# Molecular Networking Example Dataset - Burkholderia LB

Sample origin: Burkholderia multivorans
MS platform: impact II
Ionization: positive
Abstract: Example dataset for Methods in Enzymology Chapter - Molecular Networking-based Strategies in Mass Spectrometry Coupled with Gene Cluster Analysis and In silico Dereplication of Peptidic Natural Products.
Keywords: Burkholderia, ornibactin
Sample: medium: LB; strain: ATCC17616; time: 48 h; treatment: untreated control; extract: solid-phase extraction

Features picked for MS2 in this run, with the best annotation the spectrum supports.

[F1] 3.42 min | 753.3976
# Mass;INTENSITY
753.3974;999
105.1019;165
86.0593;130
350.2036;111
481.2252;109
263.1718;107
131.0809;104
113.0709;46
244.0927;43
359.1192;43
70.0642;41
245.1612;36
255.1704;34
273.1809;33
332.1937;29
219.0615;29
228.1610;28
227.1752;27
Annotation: Formula only (level 4): C37H50F2N10O5, [M+H]+.
Peaks: 70.0642 = C4H8N+; 86.0593 = C4H8NO+; 105.1019 = C4H13N2O+; 113.0709 = C5H9N2O+; 131.0809 = C5H11N2O2+; 227.1752 = C12H23N2O2+; 228.1610 = C10H19FN5+; 263.1718 = C11H19N8+; 753.3974 = precursor

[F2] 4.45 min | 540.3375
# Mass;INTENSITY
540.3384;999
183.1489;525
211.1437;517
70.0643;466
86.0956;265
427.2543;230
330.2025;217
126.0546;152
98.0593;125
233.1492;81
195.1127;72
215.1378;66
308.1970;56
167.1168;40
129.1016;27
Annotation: Ion C26H46N5O7+, likely [M+H]+ of C26H45N5O7; structure open. Class: Polypeptides.
Peaks: 70.0643 = C4H8N+; 86.0956 = C5H12N+; 98.0593 = C5H8NO+; 126.0546 = C6H8NO2+; 129.1016 = C6H13N2O+; 167.1168 = C9H15N2O+; 195.1127 = C10H15N2O2+; 211.1437 = C11H19N2O2+; 215.1378 = C10H19N2O3+; 233.1492 = C10H21N2O4+; 308.1970 = C18H28O4+•; 427.2543 = C20H35N4O6+; 540.3384 = precursor
Candidates for C26H45N5O7 [M+H]+, with the chance of each: CCC(C)C(N)C(=O)N1CCCC1C(=O)N1CCCC1C(=O)NC(CC(C)C)C(=O)NC(C(=O)O)C(C)O, p=0.46; CCC(C)C(N)C(=O)N1CCCC1C(=O)N1CCCC1C(=O)NC(C(=O)NC(C(=O)O)C(C)O)C(C)CC (in silico), p=0.04; CC(C)CC(N)C(=O)N1CCCC1C(=O)N1CCCC1C(=O)NC(CC(C)C)C(=O)NC(C(=O)O)C(C)O (in silico), p=0.03; something else, p=0.47

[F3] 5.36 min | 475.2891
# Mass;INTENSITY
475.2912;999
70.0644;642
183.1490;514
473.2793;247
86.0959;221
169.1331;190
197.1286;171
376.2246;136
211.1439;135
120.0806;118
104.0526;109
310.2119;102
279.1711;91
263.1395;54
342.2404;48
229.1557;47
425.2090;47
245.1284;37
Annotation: Ion C25H39N4O5+, likely [M+H]+ of C25H38N4O5; structure open. Class: Polypeptides.
Peaks: 70.0644 = C4H8N+; 86.0959 = C5H12N+; 120.0806 = C8H10N+; 169.1331 = C9H17N2O+; 197.1286 = C10H17N2O2+; 211.1439 = C11H19N2O2+; 245.1284 = C14H17N2O2+; 279.1711 = C18H21N3+•; 310.2119 = C16H28N3O3+; 376.2246 = C23H28N4O+•; 475.2912 = precursor
Candidates for C25H38N4O5 [M+H]+, with the chance of each: CC(C)CC(NC(=O)C1CCCN1C(=O)C(N)C(C)C)C(=O)NC(Cc1ccccc1)C(=O)O (in silico), p=0.09; CCC(C)C(NC(=O)C1CCCN1C(=O)C(N)C(C)C)C(=O)NC(Cc1ccccc1)C(=O)O (in silico), p=0.04; something else, p=0.87

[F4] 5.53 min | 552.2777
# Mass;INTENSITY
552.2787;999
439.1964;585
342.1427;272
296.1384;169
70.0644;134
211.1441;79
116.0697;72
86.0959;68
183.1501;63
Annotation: Ion C27H39N5NaO6+, likely [M+Na]+ of C27H39N5O6; structure open.
Peaks: 70.0644 = C4H8N+; 86.0959 = C5H12N+; 116.0697 = C5H10NO2+; 296.1384 = C17H18N3O2+; 552.2787 = precursor
Candidates for C27H39N5O6 [M+Na]+, with the chance of each: CCC(C)C(NC(=O)C1CCCN1C(=O)C(Cc1ccccc1)NC(=O)CNC(=O)C1CCCN1)C(=O)O (in silico), p=0.07; CCC(C)C(NC(=O)C1CCCN1C(=O)C(Cc1ccccc1)NC(=O)C1CCCN1C(=O)CN)C(=O)O, p=0.04; CC(C)CC(NC(=O)C1CCCN1C(=O)C(Cc1ccccc1)NC(=O)CNC(=O)C1CCCN1)C(=O)O (in silico), p=0.03; something else, p=0.86

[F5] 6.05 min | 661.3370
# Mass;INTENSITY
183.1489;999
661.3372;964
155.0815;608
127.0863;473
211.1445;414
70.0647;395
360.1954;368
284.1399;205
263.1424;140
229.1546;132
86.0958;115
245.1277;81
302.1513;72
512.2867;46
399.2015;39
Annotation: Ion C32H49N6O7S+, likely [M+H]+ of C32H48N6O7S; structure open. Class: Polypeptides.
Peaks: 70.0647 = C4H8N+; 86.0958 = C5H12N+; 127.0863 = C6H11N2O+; 155.0815 = C7H11N2O2+; 229.1546 = C11H21N2O3+; 245.1277 = C14H17N2O2+; 661.3372 = precursor
Candidates for C32H48N6O7S [M+H]+, with the chance of each: CSCCC(NC(=O)C(CC(C)C)NC(=O)C1CCCN1C(=O)C(Cc1ccccc1)NC(=O)C1CCCN1C(=O)CN)C(=O)O (in silico), p=0.16; CCC(C)C(NC(=O)C1CCCN1C(=O)C(Cc1ccccc1)NC(=O)C1CCCN1C(=O)CN)C(=O)NC(CCSC)C(=O)O (in silico), p=0.05; something else, p=0.79

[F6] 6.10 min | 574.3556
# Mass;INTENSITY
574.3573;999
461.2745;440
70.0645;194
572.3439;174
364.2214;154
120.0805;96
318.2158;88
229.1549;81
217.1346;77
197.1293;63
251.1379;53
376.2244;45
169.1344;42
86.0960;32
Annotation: Ion C28H49N5NaO6+, likely [M+Na]+ of C28H49N5O6; structure open.
Peaks: 70.0645 = C4H8N+; 86.0960 = C5H12N+; 120.0805 = C8H10N+; 229.1549 = C14H22NaO+; 251.1379 = C13H19N2O3+; 318.2158 = C18H28N3O2+; 364.2214 = C19H30N3O4+; 376.2244 = C22H32O5+•; 574.3573 = precursor
Candidates for C28H49N5O6 [M+Na]+, with the chance of each: CCC(C)C(N)C(=O)N1CCCC1C(=O)NC(C(=O)N1CCCC1C(=O)NC(C(=O)O)C(C)CC)C(C)CC (in silico), p=0.09; CC(C)CC(N)C(=O)N1CCCC1C(=O)NC(CC(C)C)C(=O)N1CCCC1C(=O)NC(CC(C)C)C(=O)O, p=0.05; something else, p=0.86

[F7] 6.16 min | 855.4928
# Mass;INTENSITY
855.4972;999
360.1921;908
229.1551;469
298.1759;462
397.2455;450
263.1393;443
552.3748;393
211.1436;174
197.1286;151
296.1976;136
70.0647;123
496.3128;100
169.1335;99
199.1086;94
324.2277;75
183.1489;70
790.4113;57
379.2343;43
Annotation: Ion C43H67N8O10+, likely [M+H]+ of C43H66N8O10; structure open. Class: Polypeptides.
Peaks: 70.0647 = C4H8N+; 169.1335 = C9H17N2O+; 197.1286 = C10H17N2O2+; 211.1436 = C11H19N2O2+; 324.2277 = C17H30N3O3+; 360.1921 = C20H22N7+; 379.2343 = C20H27N8+; 397.2455 = C20H29N8O+; 552.3748 = C28H50N5O6+; 855.4972 = precursor
Candidates for C43H66N8O10 [M+H]+, with the chance of each: CC(C)C(NC(=O)C(NC(=O)C1CCCN1C(=O)C(N)C(C)O)C(C)C)C(=O)NC(C(=O)N1CCCC1C(=O)N1CCCC1C(=O)NC(Cc1ccccc1)C(=O)O)C(C)C, p=0.46; something else, p=0.54

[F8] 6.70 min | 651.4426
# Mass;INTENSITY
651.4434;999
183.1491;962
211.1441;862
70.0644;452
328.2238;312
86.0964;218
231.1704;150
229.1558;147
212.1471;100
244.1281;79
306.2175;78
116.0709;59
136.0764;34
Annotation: The ion is C33H59N6O7+.
Peaks: 70.0644 = C4H8N+; 86.0964 = C5H12N+; 116.0709 = C5H10NO2+; 211.1441 = C11H19N2O2+; 229.1558 = C14H19N3+•; 231.1704 = C11H23N2O3+; 244.1281 = C10H18N3O4+; 651.4434 = precursor

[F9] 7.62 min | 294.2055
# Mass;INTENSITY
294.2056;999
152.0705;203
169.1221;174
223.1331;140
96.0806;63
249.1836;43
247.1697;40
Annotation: The ion is C17H28NO3+.
Peaks: 96.0806 = C6H10N+; 152.0705 = C8H10NO2+; 169.1221 = C10H17O2+; 249.1836 = C16H25O2+ loss of CH3NO; 294.2056 = precursor

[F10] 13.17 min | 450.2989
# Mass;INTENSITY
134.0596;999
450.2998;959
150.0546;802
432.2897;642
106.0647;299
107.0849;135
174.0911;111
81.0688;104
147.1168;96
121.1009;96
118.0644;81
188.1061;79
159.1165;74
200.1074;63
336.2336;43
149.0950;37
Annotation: Tentative composition C29H40NO3+.
Peaks: 81.0688 = C6H9+; 106.0647 = C7H8N+; 107.0849 = C8H11+; 118.0644 = C8H8N+; 121.1009 = C9H13+; 134.0596 = C8H8NO+; 147.1168 = C11H15+; 150.0546 = C8H8NO2+; 159.1165 = C12H15+; 174.0911 = C11H12NO+; 188.1061 = C12H14NO+; 432.2897 = C29H38NO2+ loss of H2O; 450.2998 = precursor
